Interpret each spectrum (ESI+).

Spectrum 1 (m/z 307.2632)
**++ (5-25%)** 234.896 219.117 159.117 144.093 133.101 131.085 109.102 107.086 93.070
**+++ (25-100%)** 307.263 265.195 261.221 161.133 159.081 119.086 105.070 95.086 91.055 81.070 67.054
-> Composition C20H35O2+; not identified further. Estimated probability 1.00. Elutes at 19.4 min.
Chance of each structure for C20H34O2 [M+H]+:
36% mestanolone m, CC12CCC(O)CC1CCC1C2CCC2(C)C1CCC2(C)O
5% CC1(O)CC23CCC4C(C)(CO)CCCC4(C)C2CCC1C3
4% (3beta,5beta,17alpha)-19-Norpregnane-3,17-diol, CCC1(O)CCC2C3CCC4CC(O)CCC4C3CCC21C
55% something else
Assigned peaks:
m/z 67.054 C5H7+
m/z 81.070 C6H9+
m/z 91.055 C7H7+
m/z 93.070 C7H9+
m/z 95.086 C7H11+
m/z 105.070 C8H9+
m/z 107.086 C8H11+
m/z 109.102 C8H13+ loss of C12H22O2
m/z 119.086 C9H11+ loss of C11H24O2
m/z 131.085 C10H11+ loss of C10H24O2
m/z 133.101 C10H13+ loss of C10H22O2
m/z 159.117 C12H15+ loss of C8H20O2
m/z 161.133 C12H17+ loss of C8H18O2
m/z 307.263 C20H35O2+ (precursor)

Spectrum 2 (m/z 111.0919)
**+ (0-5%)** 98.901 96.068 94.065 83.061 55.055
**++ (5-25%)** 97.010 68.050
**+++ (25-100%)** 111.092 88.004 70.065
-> Composition C6H11N2+; not identified further. Estimated probability 1.00. Elutes at 19.5 min.
Assigned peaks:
m/z 55.055 C4H7+ loss of C2H4N2
m/z 68.050 C4H6N+ loss of C2H5N
m/z 70.065 C4H8N+ loss of C2H3N
m/z 83.061 C4H7N2+ loss of C2H4
m/z 94.065 C6H8N+ loss of NH3
m/z 111.092 C6H11N2+ (precursor)

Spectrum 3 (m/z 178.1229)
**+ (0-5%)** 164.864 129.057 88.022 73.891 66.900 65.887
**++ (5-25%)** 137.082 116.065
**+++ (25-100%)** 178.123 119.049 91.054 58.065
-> Composition C11H16NO+; not identified further. Estimated probability 1.00. Elutes at 19.6 min.
Chance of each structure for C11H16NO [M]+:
45% trimethyl(phenacyl)azanium, C[N+](C)(C)CC(=O)c1ccccc1
7% (4-formylphenyl)methyl-trimethylazanium, C[N+](C)(C)Cc1ccc(C=O)cc1
4% trimethyl-(2-oxo-1-phenylethyl)azanium, C[N+](C)(C)C(C=O)c1ccccc1
44% something else
Assigned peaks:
m/z 58.065 C3H8N+ loss of C8H8O
m/z 91.054 C7H7+ loss of C4H9NO
m/z 119.049 C8H7O+ loss of C3H9N
m/z 178.123 C11H16NO+ (precursor)

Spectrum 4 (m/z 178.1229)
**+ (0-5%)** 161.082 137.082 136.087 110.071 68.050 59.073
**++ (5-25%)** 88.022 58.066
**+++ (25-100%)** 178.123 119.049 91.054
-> Composition C11H16NO+; not identified further. Estimated probability 1.00. Elutes at 19.7 min.
Chance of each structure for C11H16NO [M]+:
45% trimethyl(phenacyl)azanium, C[N+](C)(C)CC(=O)c1ccccc1
7% (4-formylphenyl)methyl-trimethylazanium, C[N+](C)(C)Cc1ccc(C=O)cc1
4% trimethyl-(2-oxo-1-phenylethyl)azanium, C[N+](C)(C)C(C=O)c1ccccc1
44% something else
Assigned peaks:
m/z 58.066 C3H8N+ loss of C8H8O
m/z 91.054 C7H7+ loss of C4H9NO
m/z 119.049 C8H7O+ loss of C3H9N
m/z 178.123 C11H16NO+ (precursor)

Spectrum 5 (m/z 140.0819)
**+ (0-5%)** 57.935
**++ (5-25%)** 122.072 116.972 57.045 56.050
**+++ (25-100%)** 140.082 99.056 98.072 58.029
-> Composition C6H10N3O+; not identified further. Estimated probability 1.00. Elutes at 19.8 min.
Assigned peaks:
m/z 56.050 C3H6N+ loss of C3H4N2O
m/z 57.045 C2H5N2+ loss of C4H5NO
m/z 58.029 C2H4NO+ loss of C4H6N2
m/z 98.072 C4H8N3+ loss of C2H2O
m/z 99.056 C4H7N2O+ loss of C2H3N
m/z 122.072 C6H8N3+ loss of H2O
m/z 140.082 C6H10N3O+ (precursor)

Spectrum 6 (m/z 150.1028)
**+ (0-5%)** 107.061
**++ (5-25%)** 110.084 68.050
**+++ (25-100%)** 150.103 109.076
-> Composition C8H12N3+; not identified further. Estimated probability 1.00. Elutes at 19.8 min.
Assigned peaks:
m/z 68.050 C4H6N+ loss of C4H6N2
m/z 107.061 C6H7N2+ loss of C2H5N
m/z 109.076 C6H9N2+ loss of C2H3N
m/z 150.103 C8H12N3+ (precursor)

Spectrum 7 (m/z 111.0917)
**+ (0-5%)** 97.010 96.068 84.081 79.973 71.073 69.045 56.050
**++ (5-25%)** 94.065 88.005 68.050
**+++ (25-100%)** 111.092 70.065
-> Composition C6H11N2+; not identified further. Estimated probability 1.00. Elutes at 19.8 min.
Assigned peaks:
m/z 56.050 C3H6N+ loss of C3H5N
m/z 68.050 C4H6N+ loss of C2H5N
m/z 69.045 C3H5N2+ loss of C3H6
m/z 70.065 C4H8N+ loss of C2H3N
m/z 84.081 C5H10N+ loss of HCN
m/z 94.065 C6H8N+ loss of NH3
m/z 111.092 C6H11N2+ (precursor)

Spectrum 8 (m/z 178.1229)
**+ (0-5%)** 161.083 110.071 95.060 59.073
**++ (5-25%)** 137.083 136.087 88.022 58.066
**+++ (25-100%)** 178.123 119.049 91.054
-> Composition C11H16NO+; not identified further. Estimated probability 1.00. Elutes at 19.9 min.
Chance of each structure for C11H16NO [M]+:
45% trimethyl(phenacyl)azanium, C[N+](C)(C)CC(=O)c1ccccc1
7% (4-formylphenyl)methyl-trimethylazanium, C[N+](C)(C)Cc1ccc(C=O)cc1
4% trimethyl-(2-oxo-1-phenylethyl)azanium, C[N+](C)(C)C(C=O)c1ccccc1
44% something else
Assigned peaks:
m/z 58.066 C3H8N+ loss of C8H8O
m/z 91.054 C7H7+ loss of C4H9NO
m/z 119.049 C8H7O+ loss of C3H9N
m/z 178.123 C11H16NO+ (precursor)

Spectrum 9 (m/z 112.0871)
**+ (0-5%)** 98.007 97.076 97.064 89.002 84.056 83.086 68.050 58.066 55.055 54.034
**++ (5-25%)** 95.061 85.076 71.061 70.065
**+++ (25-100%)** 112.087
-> Composition C5H10N3+; not identified further. Estimated probability 1.00. Elutes at 19.9 min.
Assigned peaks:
m/z 54.034 C3H4N+ loss of C2H6N2
m/z 55.055 C4H7+ loss of CH3N3
m/z 58.066 C3H8N+ loss of C2H2N2
m/z 68.050 C4H6N+ loss of CH4N2
m/z 70.065 C4H8N+ loss of CH2N2
m/z 71.061 C3H7N2+ loss of C2H3N
m/z 84.056 C3H6N3+ loss of C2H4
m/z 85.076 C4H9N2+ loss of HCN
m/z 95.061 C5H7N2+ loss of NH3
m/z 112.087 C5H10N3+ (precursor)

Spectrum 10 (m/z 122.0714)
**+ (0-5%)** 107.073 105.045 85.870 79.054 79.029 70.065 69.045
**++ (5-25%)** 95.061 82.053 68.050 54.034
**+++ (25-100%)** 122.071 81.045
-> Composition C6H8N3+; not identified further. Estimated probability 1.00. Elutes at 20.0 min.
Assigned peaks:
m/z 54.034 C3H4N+ loss of C3H4N2
m/z 68.050 C4H6N+ loss of C2H2N2
m/z 81.045 C4H5N2+ loss of C2H3N
m/z 95.061 C5H7N2+ loss of HCN
m/z 105.045 C6H5N2+ loss of NH3
m/z 122.071 C6H8N3+ (precursor)

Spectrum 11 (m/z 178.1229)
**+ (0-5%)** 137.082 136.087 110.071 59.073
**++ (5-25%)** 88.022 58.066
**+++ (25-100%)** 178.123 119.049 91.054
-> Composition C11H16NO+; not identified further. Estimated probability 1.00. Elutes at 20.0 min.
Chance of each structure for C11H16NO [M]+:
45% trimethyl(phenacyl)azanium, C[N+](C)(C)CC(=O)c1ccccc1
7% (4-formylphenyl)methyl-trimethylazanium, C[N+](C)(C)Cc1ccc(C=O)cc1
4% trimethyl-(2-oxo-1-phenylethyl)azanium, C[N+](C)(C)C(C=O)c1ccccc1
44% something else
Assigned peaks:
m/z 58.066 C3H8N+ loss of C8H8O
m/z 91.054 C7H7+ loss of C4H9NO
m/z 119.049 C8H7O+ loss of C3H9N
m/z 178.123 C11H16NO+ (precursor)

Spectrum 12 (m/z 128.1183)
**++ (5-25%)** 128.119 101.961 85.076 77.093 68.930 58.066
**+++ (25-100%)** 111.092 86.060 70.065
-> Composition C6H14N3+; not identified further. Estimated probability 1.00. Elutes at 20.0 min.
Chance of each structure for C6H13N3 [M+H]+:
10% 3-(3-aminopropylamino)propanenitrile, N#CCCNCCCN
6% (2-methyl-1,4,5,6-tetrahydropyrimidin-6-yl)methanamine, CC1=NCCC(CN)N1
84% something else
Assigned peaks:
m/z 58.066 C3H8N+ loss of C3H6N2
m/z 70.065 C4H8N+ loss of C2H6N2
m/z 85.076 C4H9N2+ loss of C2H5N
m/z 111.092 C6H11N2+ loss of NH3
m/z 128.119 C6H14N3+ (precursor)

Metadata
The study covers: Eurotium cristatum, Cladosporium tenuissimum, Penicillium sp., Penicillium oxalicum
Method: Q Exactive
Medium: tea-based medium
Treatment: EGCG bioconversion by fungus
Title: 15 fungal isolates bioconversion EGCG
